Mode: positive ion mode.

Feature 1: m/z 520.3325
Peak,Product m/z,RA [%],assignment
1,133.0851,100,C6H13O3+
2,503.3063,89,C22H47O12+ (NH3 lost)
3,89.0584,79,C4H9O2+
4,177.1115,58,C8H17O4+
5,520.3328,24,C22H50NO12+ (precursor)
6,221.1380,17,C10H21O5+
7,504.3092,11,
8,459.2787,9,
9,265.1643,9,
10,87.0432,8,C4H7O2+
11,131.0690,7,C6H11O3+
12,134.0885,5,
13,415.2566,5,
14,309.1898,5,
15,103.0384,5,
16,283.1740,4,
17,175.0965,4,C8H15O4+
18,178.1156,4,
Which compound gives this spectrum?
Formula C22H46O12, ion [M+NH4]+. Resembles undecaethylene glycol (C(COCCOCCOCCOCCOCCOCCO)OCCOCCOCCOCCO) but not peak for peak; possibly an isomer. RT = 153 s

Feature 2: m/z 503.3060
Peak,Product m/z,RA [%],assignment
1,89.0590,100,C4H9O2+ from *CCOCCO
2,133.0853,99,C6H13O3+ from *CCOCCOCCO
3,177.1121,43,C8H17O4+ from *CCOCCOCCOCCO
4,503.3058,11,C22H47O12+ (precursor)
5,221.1376,9,C10H21O5+ from *CCOCCOCCOCCOCCO
6,87.0431,8,C4H7O2+
7,134.0893,5,
8,131.0688,5,C6H11O3+
9,107.0696,5,C4H11O3+ from *OCCOCCO
Which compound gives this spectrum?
[M+H]+ of undecaethylene glycol (C22H46O12); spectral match. OCCOCCOCCOCCOCCOCCOCCOCCOCCOCCOCCO Possibly an in-source product of scan 1. RT = 154 s

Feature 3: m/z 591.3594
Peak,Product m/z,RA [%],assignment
1,133.0857,100,C6H13O3+ from *CCOCCOCCO
2,89.0590,89,C4H9O2+ from *CCOCCO
3,177.1119,48,C8H17O4+ from *CCOCCOCCOCCO
4,591.3582,16,C26H55O14+ (precursor)
5,221.1391,10,
6,87.0428,9,C4H7O2+
7,131.0701,8,C6H11O3+
8,175.0972,6,
9,134.0891,6,
What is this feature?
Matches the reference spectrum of HO-PEG13-OH. Formula C26H54O14, ion [M+H]+, structure OCCOCCOCCOCCOCCOCCOCCOCCOCCOCCOCCOCCOCCO. RT = 157 s

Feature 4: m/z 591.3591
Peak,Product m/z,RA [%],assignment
1,133.0851,100,C6H13O3+ from *CCOCCOCCO
2,89.0590,87,C4H9O2+ from *CCOCCO
3,177.1113,35,C8H17O4+ from *CCOCCOCCOCCO
4,591.3575,17,C26H55O14+ (precursor)
5,221.1370,14,C10H21O5+ from *CCOCCOCCOCCOCCO
6,87.0436,9,C4H7O2+
7,131.0685,6,
8,175.0967,4,C8H15O4+
9,134.0892,4,
Annotation?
C26H54O14, seen as [M+H]+. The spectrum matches HO-PEG13-OH, OCCOCCOCCOCCOCCOCCOCCOCCOCCOCCOCCOCCOCCO (MSI level 2). RT = 158 s

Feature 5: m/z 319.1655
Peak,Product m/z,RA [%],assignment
1,166.0863,100,C9H12NO2+
2,148.0754,93,C9H10NO+
3,194.0803,84,C10H12NO3+
4,301.1537,40,C17H21N2O3+ (H2O lost)
5,273.1589,38,C16H21N2O2+ (CH2O2 lost)
6,291.1699,24,C16H23N2O3+ (CO lost)
7,134.0597,21,C8H8NO+
8,149.0797,11,
9,319.1656,11,C17H23N2O4+ (precursor)
10,167.0890,10,
11,195.0854,9,
12,302.1543,8,
13,176.0703,8,C10H10NO2+
14,135.0667,8,
15,124.0774,7,
16,132.0797,7,C9H10N+
17,274.1624,6,
18,178.0861,5,C10H12NO2+
What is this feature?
Likely formula C17H22N2O4 ([M+H]+, ion C17H23N2O4+). Estimated probability 0.96. RT = 168 s

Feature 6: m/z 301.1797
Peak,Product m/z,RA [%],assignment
1,121.0643,100,C8H9O+
2,283.1680,77,C19H23O2+ (H2O lost)
3,147.0789,56,C10H11O+
4,301.1770,44,C19H25O3+ (precursor)
5,135.0796,37,C9H11O+
6,149.0957,28,C10H13O+
7,173.0972,25,
8,284.1730,24,
9,265.1545,22,
10,133.1001,19,C10H13+
11,193.1367,13,
12,119.0845,13,C9H11+
13,91.0526,12,
14,81.0689,12,C6H9+
15,122.0670,10,
16,172.0868,10,C12H12O+•
17,124.0371,10,
18,171.0781,10,
Best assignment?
Likely formula C19H24O3 ([M+H]+, ion C19H25O3+). Estimated probability 0.95. RT = 174 s.
Structure candidates for C19H24O3 [M+H]+, most likely first: CC12C=CC(=O)C=C1CCC1C2C(O)CC2(C)C(=O)CCC12 14% | CC12C=CC(=O)CC1=CC(O)C1C2CCC2(C)C(=O)CCC12 4% | CC12C=CC(=O)C=C1CCC1C2CC(O)C2(C)C(=O)CCC12 3% | 14-Hydroxyandrosta-1,4-diene-3,17-dione, CC12C=CC(=O)C=C1CCC1C2CCC2(C)C(=O)CCC12O 3% | other 76%

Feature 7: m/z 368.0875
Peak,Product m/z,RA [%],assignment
1,368.0878,100,C16H16F2N3O3S+ (precursor)
2,152.0703,34,
3,92.0486,21,C6H6N+
4,122.0603,15,
5,184.0415,15,C8H10NO2S+
6,185.0510,5,
7,140.0706,5,
8,170.0835,4,
9,153.0737,4,
10,138.0550,4,
11,117.0909,3,
12,151.0079,3,
13,334.0969,3,C16H14F2N3O3+ (H2S lost)
14,110.0598,2,
15,320.0897,2,
16,105.0666,2,
17,247.1031,2,
18,143.0896,2,
What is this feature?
Level 3: C16H15F2N3O3S | [M+H]+ | Pantoprazole sulfide or isomer | COc1ccnc(CSc2nc3cc(OC(F)F)ccc3[nH]2)c1OC. RT = 177 s

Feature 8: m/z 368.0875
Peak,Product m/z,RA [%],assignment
1,368.0872,100,C16H16F2N3O3S+ (precursor)
2,152.0700,34,C8H10NO2+
3,92.0485,32,C6H6N+
4,184.0423,30,
5,122.0595,12,C7H8NO+
6,140.0706,6,
7,185.0518,4,C8H7F2N2O+
8,170.0804,4,
9,335.1093,4,
10,153.0742,4,
11,138.0540,3,C7H8NO2+
12,199.1321,3,
13,154.0326,2,C4H9FNO2S+
14,151.0104,2,
15,93.0527,1,
16,137.0446,1,
Identity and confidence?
Tentative: Pantoprazole sulfide (C16H15F2N3O3S, [M+H]+), COc1ccnc(CSc2nc3cc(OC(F)F)ccc3[nH]2)c1OC, or a close isomer. RT = 178 s

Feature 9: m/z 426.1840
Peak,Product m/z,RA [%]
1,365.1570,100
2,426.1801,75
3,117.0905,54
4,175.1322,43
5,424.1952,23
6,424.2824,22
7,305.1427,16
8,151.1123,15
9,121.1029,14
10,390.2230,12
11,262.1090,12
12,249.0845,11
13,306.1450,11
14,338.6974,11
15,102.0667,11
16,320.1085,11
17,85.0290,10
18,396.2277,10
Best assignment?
Unknown. RT = 187 s

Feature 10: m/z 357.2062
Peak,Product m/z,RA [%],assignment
1,339.1957,100,C22H27O3+ (H2O lost)
2,121.0643,82,C8H9O+
3,311.2008,68,C21H27O2+ (CH2O2 lost)
4,293.1895,48,C21H25O+ (CH2O2 + H2O lost)
5,147.0799,44,C10H11O+
6,135.0799,39,C9H11O+
7,265.1586,38,C19H21O+ (C3H8O3 lost)
8,340.1979,29,
9,253.1584,23,C18H21O+
10,225.1264,22,C16H17O+
11,173.0962,21,C12H13O+
12,177.1277,20,
13,109.1003,18,C8H13+
14,312.2035,15,
15,203.1428,15,C14H19O+
16,161.0957,14,C11H13O+
17,241.1224,14,C16H17O2+
18,159.0790,12,C11H11O+
What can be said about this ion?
Composition C22H29O4+; not identified further. Estimated probability 1.00. RT = 188 s

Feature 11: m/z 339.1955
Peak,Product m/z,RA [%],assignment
1,339.1953,100,C22H27O3+ (precursor)
2,121.0641,88,C8H9O+
3,311.1999,75,C21H27O2+ (CO lost)
4,147.0793,59,C10H11O+
5,293.1914,53,
6,109.1006,42,C8H13+
7,135.0827,37,
8,265.1597,37,
9,95.0861,29,
10,253.1579,29,C18H21O+ (C4H6O2 lost)
11,159.0796,29,C11H11O+
12,173.0975,28,
13,161.0947,27,C11H13O+
14,177.1285,26,
15,171.0798,25,C12H11O+
16,189.1259,24,C13H17O+
17,172.0867,24,C12H12O+•
18,211.1128,22,
What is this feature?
Composition C22H27O3+; not identified further. Estimated probability 1.00. RT = 188 s

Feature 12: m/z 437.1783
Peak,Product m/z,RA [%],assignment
1,437.1790,100,C20H30NaO9+ (precursor)
2,377.1563,59,C18H26NaO7+ (C2H4O2 lost)
3,235.1339,22,
4,378.1598,15,
5,175.1107,12,C12H15O+
6,317.1358,11,
7,142.0781,7,
8,119.0842,5,C9H11+
9,133.1020,4,
10,147.0815,4,
11,131.0814,3,
12,105.0704,3,
13,236.1343,3,
14,295.1503,3,C14H24NaO5+
15,129.0685,3,C10H9+
16,193.1225,3,C12H17O2+
17,243.1564,2,
Annotation?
Likely formula C20H30O9 ([M+Na]+, ion C20H30NaO9+). Likely class: Carboxylic acids and derivatives. Estimated probability 0.98. RT = 190 s.
Structure candidates for C20H30O9 [M+Na]+, most likely first: C=C(CCOC(C)=O)CC1CC(OC(C)=O)C(OC(C)=O)C(CCOC(C)=O)O1 11% | CC(=O)OC(C)CC(CC(CC1CC2CC(CC(=O)O2)O1)OC(C)=O)OC(C)=O (in silico) 9% | CC(=O)OC(C)CC(CC(CC1CC(OC(C)=O)C=CO1)OC(C)=O)OC(C)=O (in silico) 5% | C=CC(CC(COC(C)=O)OC(C)=O)OC(C=C)CC(COC(C)=O)OC(C)=O 4% | other 71%

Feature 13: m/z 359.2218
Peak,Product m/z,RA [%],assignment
1,359.2211,100,C22H31O4+ (precursor)
2,313.2163,44,C21H29O2+ (CH2O2 lost)
3,109.0642,27,C7H9O+
4,97.0642,18,C6H9O+
5,295.2046,17,C21H27O+ (CH2O2 + H2O lost)
6,341.2117,14,
7,314.2188,13,
8,123.0807,12,C8H11O+
9,121.0640,11,C8H9O+
10,159.1161,7,C12H15+
11,171.1163,7,C13H15+
12,147.1170,6,C11H15+
13,119.0836,6,
14,143.0857,6,C11H11+
15,109.1005,6,C8H13+
16,147.0786,5,
17,133.1014,5,C10H13+
18,81.0685,5,C6H9+
Identity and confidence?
Likely formula C22H30O4 ([M+H]+, ion C22H31O4+). Likely class: Steroids and steroid derivatives. Estimated probability 0.98. RT = 194 s.
Structure candidates for C22H30O4 [M+H]+, most likely first: CC(=O)C1(OC=O)CCC2C3CCC4=CC(=O)CCC4(C)C3CCC21C 4% | CC1CC2C3CCC4=CC(=O)CCC4(C)C3CCC2(C)C1C(=O)C(=O)O 4% | 3-hydroxy-9-oxo-9,10-seco-23,24-bisnor-1,3,5-cholatrienoate, Cc1ccc(O)cc1CCC1C(=O)CCC2(C)C(C(C)C(=O)O)CCC12 3% | CC(C(=O)O)C1CCC2C3CCC4=CC(=O)CCC4(C)C3CC(=O)C12C (in silico) 3% | other 86%

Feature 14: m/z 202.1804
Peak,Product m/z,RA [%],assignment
1,202.1802,100,C11H24NO2+ (precursor)
2,174.1850,33,C10H24NO+ (CO lost)
3,184.1696,18,C11H22NO+ (H2O lost)
4,175.1918,3,
5,185.1692,2,
6,165.1657,1,
7,104.0495,1,
What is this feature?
Composition C11H24NO2+; not identified further. Estimated probability 1.00. RT = 196 s

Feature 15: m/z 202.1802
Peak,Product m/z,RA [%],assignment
1,202.1799,100,C11H24NO2+ (precursor)
2,174.1845,42,C10H24NO+ (CO lost)
3,184.1693,13,C11H22NO+ (H2O lost)
4,156.1738,4,C10H22N+ (CH2O2 lost)
5,175.1865,2,
6,90.0549,2,C3H8NO2+
What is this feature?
Composition C11H24NO2+; not identified further. Estimated probability 1.00. RT = 197 s

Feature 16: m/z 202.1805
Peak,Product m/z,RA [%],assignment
1,202.1799,100,C11H24NO2+ (precursor)
2,174.1845,60,C10H24NO+ (CO lost)
3,184.1683,24,C11H22NO+ (H2O lost)
4,156.1748,4,C10H22N+ (CH2O2 lost)
5,175.1851,3,
Best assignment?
Likely formula C11H23NO2 ([M+H]+, ion C11H24NO2+). Estimated probability 0.97. RT = 198 s.
Structure candidates for C11H23NO2 [M+H]+, most likely first: CCCCCCCCN(C=O)CCO (in silico) 18% | other 82%

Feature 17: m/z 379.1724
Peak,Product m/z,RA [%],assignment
1,379.1714,100,C18H28NaO7+ (precursor)
2,319.1530,86,C18H23O5+ (H5NaO2 lost)
3,121.1007,57,C9H13+
4,237.1496,44,
5,177.1262,33,C12H17O+
6,301.1643,31,C15H25O6+ (C3H3NaO lost)
7,320.1533,22,
8,321.1616,19,
9,259.1312,18,C16H19O3+
10,238.1508,17,
11,93.0690,12,C7H9+
12,241.1380,11,
13,79.0533,9,C6H7+
14,178.1309,7,
15,122.1049,7,
16,135.0768,6,C7H12NaO+
17,377.1409,6,
18,135.1191,5,
Best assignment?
Likely formula C18H28O7 ([M+Na]+, ion C18H28NaO7+). Likely class: Carboxylic acids and derivatives. Estimated probability 0.96. RT = 203 s

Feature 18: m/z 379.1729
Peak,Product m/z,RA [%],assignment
1,121.1006,100,C9H13+
2,379.1724,83,C18H28NaO7+ (precursor)
3,319.1489,66,C16H24NaO5+ (C2H4O2 lost)
4,237.1480,48,C14H21O3+
5,320.1551,29,
6,301.1653,26,
7,177.1273,23,C12H17O+
8,93.0684,21,C7H9+
9,79.0517,17,
10,241.1434,14,C13H21O4+
11,321.1673,14,
12,261.1470,11,C16H21O3+
13,259.1296,11,C14H20NaO3+
14,135.1148,10,
15,119.0853,8,C9H11+
16,121.0656,8,
17,377.1834,8,
18,181.1228,7,
Best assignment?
Likely formula C18H28O7 ([M+Na]+, ion C18H28NaO7+). Estimated probability 0.97. RT = 204 s

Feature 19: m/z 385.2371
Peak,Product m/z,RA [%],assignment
1,367.2270,100,C24H31O3+ (H2O lost)
2,121.0641,64,C8H9O+
3,383.1713,42,
4,349.2152,42,C24H29O2+ (2 H2O lost)
5,321.2233,42,
6,147.0809,40,
7,173.0956,35,C12H13O+
8,368.2310,31,
9,135.0799,28,C9H11O+
10,331.2064,25,
11,323.1431,18,
12,171.0793,18,C12H11O+
13,161.0966,16,
14,159.0796,15,C11H11O+
15,339.2317,15,C23H31O2+ (CH2O2 lost)
16,121.1006,14,C9H13+
17,350.2209,13,
18,145.0999,12,C11H13+
Which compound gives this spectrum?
Likely formula C24H32O4 ([M+H]+, ion C24H33O4+). Estimated probability 0.94. RT = 207 s.
Structure candidates for C24H32O4 [M+H]+, most likely first: CC(CCC(=O)O)C1CCC2C3CCC4=CC(=O)C=CC4(C)C3CC(=O)C12C 29% | CC12C=CC(=O)C=C1CCC1C2CCC2(C)C1C1CCC1C2(O)CCC(=O)O 7% | other 64%

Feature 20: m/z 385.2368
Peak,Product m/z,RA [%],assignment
1,121.0641,100,C8H9O+
2,367.2277,76,
3,383.1673,59,
4,321.2195,53,C23H29O+ (CH2O2 + H2O lost)
5,368.2324,45,C24H32O3+•
6,135.0791,40,C9H11O+
7,147.0794,39,C10H11O+
8,349.2158,38,C24H29O2+ (2 H2O lost)
9,173.0954,32,C12H13O+
10,159.0796,31,C11H11O+
11,323.1426,29,
12,339.2250,20,
13,331.2053,20,C24H27O+ (3 H2O lost)
14,225.1229,20,
15,383.2101,18,
16,211.1118,16,C15H15O+
17,187.1457,16,
18,197.0955,15,C14H13O+
What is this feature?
Likely formula C24H32O4 ([M+H]+, ion C24H33O4+). Estimated probability 0.91. RT = 208 s.
Structure candidates for C24H32O4 [M+H]+, most likely first: CC(CCC(=O)O)C1CCC2C3CCC4=CC(=O)C=CC4(C)C3CC(=O)C12C 29% | CC12C=CC(=O)C=C1CCC1C2CCC2(C)C1C1CCC1C2(O)CCC(=O)O 7% | other 64%

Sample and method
Source: Homo sapiens
MS platform: maXis
Preparation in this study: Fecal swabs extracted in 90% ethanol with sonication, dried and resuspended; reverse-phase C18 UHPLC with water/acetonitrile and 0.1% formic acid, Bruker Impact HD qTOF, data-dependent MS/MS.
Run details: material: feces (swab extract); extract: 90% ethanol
Data set: AMG 500 09202016
Repository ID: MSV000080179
